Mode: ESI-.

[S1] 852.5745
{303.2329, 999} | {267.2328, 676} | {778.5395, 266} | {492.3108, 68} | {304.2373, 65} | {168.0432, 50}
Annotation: Level 3: PC 17:1_20:4 | C45H80NO8P | [M+CH3COO]-. Chain lengths come from the fragments; sn-positions and double-bond positions are open. Elutes at 9.6 min. CE 30.
Peaks:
- 778.5395: C44H77NO8P- (loss of C3H6O2)
- 492.3108: C24H47NO7P-
- 303.2329: C20H31O2-
- 267.2328: C17H31O2-
- 168.0432: C4H11NO4P-

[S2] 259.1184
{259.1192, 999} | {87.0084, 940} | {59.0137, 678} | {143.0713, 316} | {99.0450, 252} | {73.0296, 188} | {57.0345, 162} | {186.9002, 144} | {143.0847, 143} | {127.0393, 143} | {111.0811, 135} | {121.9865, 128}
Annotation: The ion is C12H19O6-. Elutes at 9.6 min. CE 30.
Peaks:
- 259.1192: C12H19O6- precursor
- 143.0713: C7H11O3- (loss of C5H8O3)
- 127.0393: C6H7O3- (loss of C6H12O3)
- 111.0811: C7H11O- (loss of C5H8O5)
- 99.0450: C5H7O2- (loss of C7H12O4)
- 87.0084: C3H3O3- (loss of C9H16O3)
- 73.0296: C3H5O2- (loss of C9H14O4)
- 59.0137: C2H3O2-
- 57.0345: C3H5O-

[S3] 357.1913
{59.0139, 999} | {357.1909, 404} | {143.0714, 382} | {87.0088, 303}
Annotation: The ion is C18H29O7-. Elutes at 9.6 min. CE 30.
Peaks:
- 357.1909: C18H29O7- precursor
- 143.0714: C7H11O3-
- 87.0088: C3H3O3-
- 59.0139: C2H3O2-

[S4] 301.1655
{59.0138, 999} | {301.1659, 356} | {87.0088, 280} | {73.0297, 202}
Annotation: The ion is C15H25O6-. Elutes at 9.6 min. CE 30.
Peaks:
- 301.1659: C15H25O6- precursor
- 87.0088: C3H3O3-
- 73.0297: C3H5O2-
- 59.0138: C2H3O2-

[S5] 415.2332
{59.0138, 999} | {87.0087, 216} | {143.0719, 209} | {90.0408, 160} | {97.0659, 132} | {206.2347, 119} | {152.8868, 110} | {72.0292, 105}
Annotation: The ion is C21H35O8-. Elutes at 9.6 min. CE 30.
Peaks:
- 143.0719: C7H11O3-
- 97.0659: C6H9O-
- 87.0087: C3H3O3-
- 59.0138: C2H3O2-

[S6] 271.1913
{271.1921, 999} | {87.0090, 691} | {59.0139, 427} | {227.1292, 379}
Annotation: The ion is C15H27O4-. Elutes at 9.6 min. CE 30.
Peaks:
- 271.1921: C15H27O4- precursor
- 227.1292: C12H19O4- (loss of C3H8)
- 87.0090: C3H3O3- (loss of C12H24O)
- 59.0139: C2H3O2-

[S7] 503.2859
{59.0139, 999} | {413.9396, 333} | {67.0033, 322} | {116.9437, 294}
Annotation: The ion is C25H43O10-. Another ion of the same compound would help confirm this. Elutes at 9.6 min. CE 30.
Peaks:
- 67.0033: H3O4-
- 59.0139: C2H3O2-

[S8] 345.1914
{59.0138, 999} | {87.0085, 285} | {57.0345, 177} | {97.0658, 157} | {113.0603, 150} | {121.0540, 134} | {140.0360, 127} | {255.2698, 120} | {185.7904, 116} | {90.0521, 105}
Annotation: The ion is C17H29O7-. Elutes at 9.6 min. CE 30.
Peaks:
- 113.0603: C6H9O2-
- 97.0658: C6H9O-
- 87.0085: C3H3O3-
- 59.0138: C2H3O2-
- 57.0345: C3H5O-

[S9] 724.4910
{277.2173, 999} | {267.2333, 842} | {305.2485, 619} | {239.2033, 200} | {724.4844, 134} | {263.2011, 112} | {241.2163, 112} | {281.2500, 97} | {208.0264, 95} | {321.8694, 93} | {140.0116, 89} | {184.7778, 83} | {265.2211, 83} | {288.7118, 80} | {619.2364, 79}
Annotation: Lipid: PE 17:1_18:3 (C40H72NO8P, [M-H]-). Chain lengths come from the fragments; sn-positions and double-bond positions are open. Elutes at 9.6 min. CE 30.
Peaks:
- 724.4844: C40H71NO8P- precursor
- 305.2485: C20H33O2-
- 277.2173: C18H29O2-
- 267.2333: C17H31O2-
- 263.2011: C17H27O2-
- 241.2163: C15H29O2-
- 140.0116: C2H7NO4P-

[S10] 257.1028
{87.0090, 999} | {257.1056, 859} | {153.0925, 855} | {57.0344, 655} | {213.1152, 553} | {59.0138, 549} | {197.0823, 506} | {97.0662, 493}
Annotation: The ion is C12H17O6-. Elutes at 9.7 min. CE 30.
Peaks:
- 257.1056: C12H17O6- precursor
- 197.0823: C10H13O4- (loss of C2H4O2)
- 153.0925: C9H13O2- (loss of C3H4O4)
- 97.0662: C6H9O- (loss of C6H8O5)
- 87.0090: C3H3O3- (loss of C9H14O3)
- 59.0138: C2H3O2- (loss of C10H14O4)
- 57.0344: C3H5O-

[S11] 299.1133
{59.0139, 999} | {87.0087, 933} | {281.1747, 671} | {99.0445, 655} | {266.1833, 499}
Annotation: The ion is C14H19O7-. Elutes at 9.7 min. CE 30.
Peaks:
- 99.0445: C5H7O2-
- 87.0087: C3H3O3-
- 59.0139: C2H3O2-

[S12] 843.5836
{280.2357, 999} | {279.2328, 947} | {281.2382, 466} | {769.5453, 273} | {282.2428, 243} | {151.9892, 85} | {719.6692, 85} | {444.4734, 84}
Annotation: Unassigned. Elutes at 9.7 min. CE 30.

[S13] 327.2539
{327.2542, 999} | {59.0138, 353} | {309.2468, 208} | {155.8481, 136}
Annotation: The ion is C19H35O4-. Elutes at 9.7 min. CE 30.
Peaks:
- 327.2542: C19H35O4- precursor
- 59.0138: C2H3O2-

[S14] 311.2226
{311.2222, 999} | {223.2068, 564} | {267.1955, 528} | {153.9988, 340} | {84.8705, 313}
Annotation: The ion is C18H31O4-. Elutes at 9.7 min. CE 30.
Peaks:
- 311.2222: C18H31O4- precursor
- 267.1955: C16H27O3- (loss of C2H4O)
- 223.2068: C15H27O- (loss of C3H4O3)

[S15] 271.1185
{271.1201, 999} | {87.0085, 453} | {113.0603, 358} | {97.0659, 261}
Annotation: The ion is C13H19O6-. Elutes at 9.7 min. CE 30.
Peaks:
- 271.1201: C13H19O6- precursor
- 113.0603: C6H9O2- (loss of C7H10O4)
- 97.0659: C6H9O- (loss of C7H10O5)
- 87.0085: C3H3O3- (loss of C10H16O3)

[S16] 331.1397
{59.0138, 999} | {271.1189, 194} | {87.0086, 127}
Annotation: The ion is C15H23O8-. Elutes at 9.7 min. CE 30.
Peaks:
- 271.1189: C13H19O6- (loss of C2H4O2)
- 87.0086: C3H3O3-
- 59.0138: C2H3O2-

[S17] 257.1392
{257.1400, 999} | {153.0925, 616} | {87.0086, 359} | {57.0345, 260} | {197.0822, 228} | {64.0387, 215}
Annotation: The ion is C13H21O5-. Elutes at 9.7 min. CE 30.
Peaks:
- 257.1400: C13H21O5- precursor
- 197.0822: C10H13O4- (loss of C3H8O)
- 153.0925: C9H13O2- (loss of C4H8O3)
- 87.0086: C3H3O3- (loss of C10H18O2)
- 57.0345: C3H5O-

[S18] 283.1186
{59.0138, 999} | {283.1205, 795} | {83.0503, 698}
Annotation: The ion is C14H19O6-. Elutes at 9.7 min. CE 30.
Peaks:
- 283.1205: C14H19O6- precursor
- 83.0503: C5H7O-
- 59.0138: C2H3O2-

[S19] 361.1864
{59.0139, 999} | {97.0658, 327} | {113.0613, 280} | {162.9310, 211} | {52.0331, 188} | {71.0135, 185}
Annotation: The ion is C17H29O8-. Elutes at 9.7 min. CE 30.
Peaks:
- 113.0613: C6H9O2-
- 97.0658: C6H9O-
- 71.0135: C3H3O2-
- 59.0139: C2H3O2-

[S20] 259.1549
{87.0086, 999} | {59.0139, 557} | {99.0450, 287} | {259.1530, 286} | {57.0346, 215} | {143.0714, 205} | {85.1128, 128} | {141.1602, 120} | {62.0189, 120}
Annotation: The ion is C13H23O5-. Elutes at 9.7 min. CE 30.
Peaks:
- 259.1530: C13H23O5- precursor
- 143.0714: C7H11O3- (loss of C6H12O2)
- 99.0450: C5H7O2- (loss of C8H16O3)
- 87.0086: C3H3O3- (loss of C10H20O2)
- 59.0139: C2H3O2-
- 57.0346: C3H5O-

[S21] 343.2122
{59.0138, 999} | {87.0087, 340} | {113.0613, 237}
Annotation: The ion is C18H31O6-. Elutes at 9.7 min. CE 30.
Peaks:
- 113.0613: C6H9O2-
- 87.0087: C3H3O3-
- 59.0138: C2H3O2-

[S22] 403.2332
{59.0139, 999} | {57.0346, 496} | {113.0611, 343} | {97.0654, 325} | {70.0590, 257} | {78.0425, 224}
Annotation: The ion is C20H35O8-. Elutes at 9.7 min. CE 30.
Peaks:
- 113.0611: C6H9O2-
- 97.0654: C6H9O-
- 59.0139: C2H3O2-
- 57.0346: C3H5O-

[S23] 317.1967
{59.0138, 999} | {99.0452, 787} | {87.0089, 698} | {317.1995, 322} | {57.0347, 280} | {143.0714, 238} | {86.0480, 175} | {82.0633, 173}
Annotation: The ion is C16H29O6-. Elutes at 9.7 min. CE 30.
Peaks:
- 317.1995: C16H29O6- precursor
- 143.0714: C7H11O3- (loss of C9H18O3)
- 99.0452: C5H7O2-
- 87.0089: C3H3O3-
- 59.0138: C2H3O2-
- 57.0347: C3H5O-

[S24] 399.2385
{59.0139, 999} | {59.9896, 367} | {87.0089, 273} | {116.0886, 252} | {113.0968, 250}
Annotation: The ion is C21H35O7-. Elutes at 9.7 min. CE 30.
Peaks:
- 113.0968: C7H13O-
- 87.0089: C3H3O3-
- 59.0139: C2H3O2-

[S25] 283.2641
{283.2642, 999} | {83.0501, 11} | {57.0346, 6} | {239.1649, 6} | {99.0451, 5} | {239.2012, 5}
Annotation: The ion is C18H35O2-. Likely class: Fatty Acyls. May be an in-source fragment. Elutes at 9.7 min. CE 30.
Peaks:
- 283.2642: C18H35O2- precursor
- 239.2012: C15H27O2- (loss of C3H8)
- 99.0451: C5H7O2- (loss of C13H28)
- 83.0501: C5H7O-
- 57.0346: C3H5O-

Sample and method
MS platform: Thermo Orbitrap ID-X Tribrid
Study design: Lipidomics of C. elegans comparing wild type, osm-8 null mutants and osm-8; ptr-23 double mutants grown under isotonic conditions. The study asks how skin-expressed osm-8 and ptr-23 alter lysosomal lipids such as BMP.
Sample: method: negative mode lipidomics, C18; run type: pooled QC; material: Worms; chromatography: Reversed phase; Thermo Accucore Vanquish C18+ UHPLC (100 x 2.1mm, 1.5um)
Project: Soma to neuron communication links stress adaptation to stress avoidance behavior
